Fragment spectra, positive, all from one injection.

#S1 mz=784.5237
184.073:100[C5H15NO4P+] 185.080:5[C9H13O4+] 312.284:4 401.264:6[C18H42O7P+] 407.315:5[C25H43O4+] 524.501:52[C33H66NO3+] 525.505:21 526.515:5[C33H68NO3+]
Annotation: C39H79NO12P+; most likely C39H78NO12P as [M+H]+. No structure assigned. Likely class: Sphingolipids. Elutes at 745 s.

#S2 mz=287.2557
79.052:7 81.070:11[C6H9+] 91.055:17[C7H7+ (C10H28O3 lost)] 93.069:34[C7H9+ (C10H26O3 lost)] 95.085:100[C7H11+ (C10H24O3 lost)] 96.092:9 97.101:6[C7H13+ (C10H22O3 lost)] 104.107:13 105.071:8 107.085:30[C8H11+ (C9H24O3 lost)] 109.101:36[C8H13+ (C9H22O3 lost)] 121.101:35[C9H13+ (C8H22O3 lost)] 124.998:8 135.115:8[C10H15+ (C7H20O3 lost)] 136.121:8 136.934:13 149.132:21[C11H17+ (C6H18O3 lost)] 162.943:9 184.071:15 190.968:6 210.964:5 216.980:8
Annotation: C17H35O3+; most likely C17H34O3 as [M+H]+. No structure assigned. Elutes at 441 s.

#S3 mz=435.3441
109.067:4 136.038:7 137.060:100[C8H9O2+] 138.065:9 151.074:6[C9H11O2+] 163.074:33[C10H11O2+] 175.074:7[C11H11O2+] 176.077:7 177.091:65[C11H13O2+] 178.092:5 189.088:8 191.105:27[C12H15O2+] 203.105:8[C13H15O2+] 205.122:5[C13H17O2+] 207.104:5 217.122:6[C14H17O2+] 253.196:5 271.195:4 321.240:8[C20H33O3+ (C7H14O lost)] 417.341:5
Annotation: C27H47O4+; most likely C27H46O4 as [M+H]+. No structure assigned. Elutes at 578 s.

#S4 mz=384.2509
131.048:17[C9H7O+] 135.044:100[C8H7O2+] 136.048:8 145.066:5 151.075:4[C9H11O2+] 161.059:14[C10H9O2+] 175.076:5 177.093:5 187.075:4[C12H11O2+ (C12H23NO lost)] 191.106:7[C12H15O2+ (C12H19NO lost)] 368.254:6 384.252:7[C24H34NO3+ (precursor)]
Annotation: Composition C24H34NO3+; not identified further. Likely class: Benzodioxoles. Elutes at 603 s.

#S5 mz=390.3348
91.054:37[C7H7+] 92.055:6 109.064:8[C7H9O+] 123.043:6[C7H7O2+] 123.079:12 132.064:14 135.038:7 145.098:6 147.116:6[C11H15+] 149.096:9[C10H13O+] 157.096:6 180.104:6 185.130:9 215.179:10[C16H23+ (C9H21NO2 lost)] 215.967:6 239.185:6 298.273:100[C18H36NO2+ (C7H8 lost)] 299.277:13 355.254:7 355.271:8 371.265:6 390.333:80[C25H44NO2+ (precursor)]
Annotation: Composition C25H44NO2+; not identified further. Elutes at 354 s.
Structure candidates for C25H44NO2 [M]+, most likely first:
  benzyl-bis(2-hydroxyethyl)-tetradec-13-enylazanium, C=CCCCCCCCCCCCC[N+](CCO)(CCO)Cc1ccccc1 0.13
  benzyl-dimethyl-(2-oxo-2-tetradecoxyethyl)azanium, CCCCCCCCCCCCCCOC(=O)C[N+](C)(C)Cc1ccccc1 0.10
  none of these 0.77

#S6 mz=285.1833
155.082:9 169.065:8 169.103:14 173.060:29[C11H9O2+ (C8H16 lost)] 182.072:12[C13H10O+•] 183.078:20 187.075:12[C12H11O2+ (C7H14 lost)] 191.106:15[C12H15O2+ (C7H10 lost)] 197.096:49[C14H13O+ (C5H12O lost)] 198.097:8 200.083:26[C13H12O2+•] 214.940:8 215.106:100[C14H15O2+ (C5H10 lost)] 216.110:20 217.121:12[C14H17O2+ (C5H8 lost)] 225.126:20[C16H17O+ (C3H8O lost)] 227.107:8[C15H15O2+ (C4H10 lost)] 229.124:15 242.129:10 243.136:16[C16H19O2+ (C3H6 lost)] 267.170:14 285.186:8[C19H25O2+ (precursor)]
Annotation: Composition C19H25O2+; not identified further. Elutes at 413 s.

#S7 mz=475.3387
104.105:14 109.101:5[C8H13+] 131.084:6[C10H11+] 137.094:6 147.116:5[C11H15+] 149.128:5 164.082:14[C10H12O2+•] 165.090:100[C10H13O2+] 166.090:7 177.091:10[C11H13O2+] 178.047:8 191.107:5 196.059:6 196.918:5 203.103:8 203.143:5[C14H19O+] 205.120:18 205.157:7 419.294:6 442.333:7 460.346:6 473.302:5
Annotation: Composition C29H47O5+; not identified further. Elutes at 472 s.

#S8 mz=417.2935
106.049:89[C3H8NO3+] 109.100:27[C8H13+] 116.033:28 119.082:16 121.100:20[C9H13+] 135.116:27[C10H15+] 145.060:100[C5H9N2O3+] 147.115:17[C11H15+] 149.133:26 161.130:27 163.072:23 163.143:21[C7H19N2O2+] 215.178:17[C16H23+] 219.209:22[C16H27+ (C5H14N2O6 lost)] 237.220:96[C16H29O+ (C5H12N2O5 lost)] 238.225:18 247.164:14[C11H23N2O4+ (C10H18O2 lost)] 255.209:18[C19H27+ (C2H14N2O6 lost)] 266.249:43 357.273:36[C19H37N2O4+ (C2H4O2 lost)] 381.274:13[C21H37N2O4+ (2 H2O lost)] 415.278:46
Annotation: C21H41N2O6+; most likely C21H40N2O6 as [M+H]+. No structure assigned. Likely class: Carboxylic acids and derivatives. Elutes at 410 s.
Structure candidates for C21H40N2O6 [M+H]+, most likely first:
  CCCCCCCCCCCCCC(O)CC(=O)NCC(=O)NC(CO)C(=O)O (in silico) 0.13
  CC(C)CCCCCCCCCCC(O)CC(=O)NCC(=O)NC(CO)C(=O)O (in silico) 0.07
  none of these 0.80

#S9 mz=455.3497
121.099:13 133.101:24[C10H13+] 135.117:17[C10H15+] 147.116:20[C11H15+] 149.136:18 159.116:26[C12H15+] 161.129:18 163.144:17 173.132:17[C13H17+] 175.151:19 185.128:13 187.148:52[C14H19+] 188.150:12 189.163:57[C14H21+] 191.179:66[C14H23+] 201.162:100[C15H21+] 203.178:35[C15H23+] 215.178:33[C16H23+] 229.193:24 247.167:33 436.286:62 437.286:33
Annotation: Composition C30H47O3+; not identified further. Likely class: Prenol lipids. Elutes at 611 s.

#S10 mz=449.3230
119.086:12 123.079:20[C8H11O+] 133.099:15 135.115:12[C10H15+] 159.117:18[C12H15+] 161.131:42[C12H17+] 173.132:14[C13H17+] 175.148:28[C13H19+] 189.163:49[C14H21+] 197.127:12 225.161:20 271.204:14[C19H27O+ (C8H18O4 lost)] 273.220:24[C19H29O+ (C8H16O4 lost)] 281.227:18 287.198:18 289.214:45[C19H29O2+ (C8H16O3 lost)] 290.218:12 299.236:21[C21H31O+ (C6H14O4 lost)] 305.210:100[C19H29O3+ (C8H16O2 lost)] 306.213:23 317.244:54 449.322:27[C27H45O5+ (precursor)]
Annotation: C27H45O5+; most likely C27H44O5 as [M+H]+. No structure assigned. Elutes at 360 s.
Structure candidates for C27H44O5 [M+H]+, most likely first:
  Tokorogenin, CC1CCC2(OC1)OC1CC3C4CCC5CC(O)C(O)C(O)C5(C)C4CCC3(C)C1C2C 0.07
  Agigenin, CC1CCC2(OC1)OC1CC3C4CC(O)C5CC(O)C(O)CC5(C)C4CCC3(C)C1C2C 0.05
  Digitogenin, CC1CCC2(OC1)OC1C(O)C3C4CCC5CC(O)C(O)CC5(C)C4CCC3(C)C1C2C 0.04
  none of these 0.84

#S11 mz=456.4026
85.029:61[C4H5O2+] 105.074:19 109.101:40[C8H13+] 121.100:32[C9H13+] 131.086:18 144.101:61[C7H14NO2+] 145.103:17 147.120:19 165.092:20 175.150:21 187.147:27[C14H19+] 189.165:21 201.125:18 205.120:18 231.172:25[C16H23O+] 247.176:18 265.194:18 297.213:41 301.215:18 317.182:39 397.332:32 456.404:100[C27H54NO4+ (precursor)]
Annotation: [M+H]+ of CAR 20:0, C27H53NO4 (rule-based lipid annotation). Elutes at 601 s.

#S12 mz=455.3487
98.986:20 107.085:12[C8H11+] 123.114:14 135.115:13 145.100:12[C11H13+] 149.132:17[C11H17+] 155.008:27 161.132:18[C12H17+] 173.130:12 175.146:21 187.147:19[C14H19+] 189.163:31[C14H21+] 191.179:30[C14H23+] 201.164:17[C15H21+] 203.173:12 205.158:10[C14H21O+] 219.173:22[C15H23O+] 237.110:10 282.275:12 313.271:100[C19H37O3+ (C11H10 lost)] 314.267:13 455.355:11[C30H47O3+ (precursor)]
Annotation: Composition C30H47O3+; not identified further. Elutes at 431 s.
Structure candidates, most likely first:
  Triptotriterpenic acid A, CC1(C(=O)O)CC(O)C2(C)CCC3(C)C(=CCC4C5(C)CCC(O)C(C)(C)C5CCC43C)C2C1 as [M+H-H2O]+ 0.08
  Abruslactone A, CC12CC(OC1=O)C1(C)CCC3(C)C(=CCC4C5(C)CCC(O)C(C)(C)C5CCC43C)C1C2 as [M+H]+ 0.03
  none of these 0.89

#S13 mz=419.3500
109.065:4[C7H9O+] 136.051:4 137.059:98[C8H9O2+] 138.063:7 149.095:5[C10H13O+] 163.076:15[C10H11O2+] 177.091:100[C11H13O2+] 178.093:10 191.106:33[C12H15O2+] 192.111:7
Annotation: Composition C27H47O3+; not identified further. Likely class: Prenol lipids. Elutes at 731 s.

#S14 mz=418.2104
107.086:6[C8H11+] 109.100:7[C8H13+] 130.064:100[C9H8N+] 131.070:10 145.100:8[C11H13+] 147.116:7[C11H15+] 152.071:6[C8H10NO2+] 171.120:6 187.148:7[C14H19+] 201.165:8 229.131:33 230.137:10 253.195:6[C19H25+ (C6H3N3O3 lost)] 255.213:11 273.162:11[C21H21+ (C4H7N3O3 lost)] 273.219:6 285.120:18 289.153:49[C16H21N2O3+ (C9H7N lost)] 290.156:10 301.154:32[C17H21N2O3+ (C8H7N lost)] 302.156:10 381.315:13
Annotation: C25H28N3O3+; most likely C25H27N3O3 as [M+H]+. No structure assigned. Elutes at 333 s.

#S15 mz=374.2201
120.078:7 130.064:100[C9H8N+] 131.065:8 173.107:6[C11H13N2+] 188.104:11 201.100:7 202.123:6 213.138:18[C14H17N2+ (C10H11NO lost)] 216.125:8 227.115:17 229.133:8[C14H17N2O+ (C10H11N lost)] 229.168:11[C15H21N2+ (C9H7NO lost)] 241.132:40[C15H17N2O+ (C9H11N lost)] 242.135:19 245.163:80[C15H21N2O+ (C9H7N lost)] 246.165:9 257.164:63[C16H21N2O+ (C8H7N lost)] 258.168:13 344.176:10 358.189:6[C23H24N3O+ (CH4 lost)] 372.203:23 374.225:8[C24H28N3O+ (precursor)]
Annotation: C24H28N3O+; most likely C24H27N3O as [M+H]+. No structure assigned. Likely class: Indoles and derivatives. Elutes at 494 s.

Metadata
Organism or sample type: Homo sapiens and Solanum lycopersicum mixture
Acquired on: maXis
Serum percent: 0
Material: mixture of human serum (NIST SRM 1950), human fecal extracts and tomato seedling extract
Extract: 70/30 methanol/water, SPE Oasis HLB
Title: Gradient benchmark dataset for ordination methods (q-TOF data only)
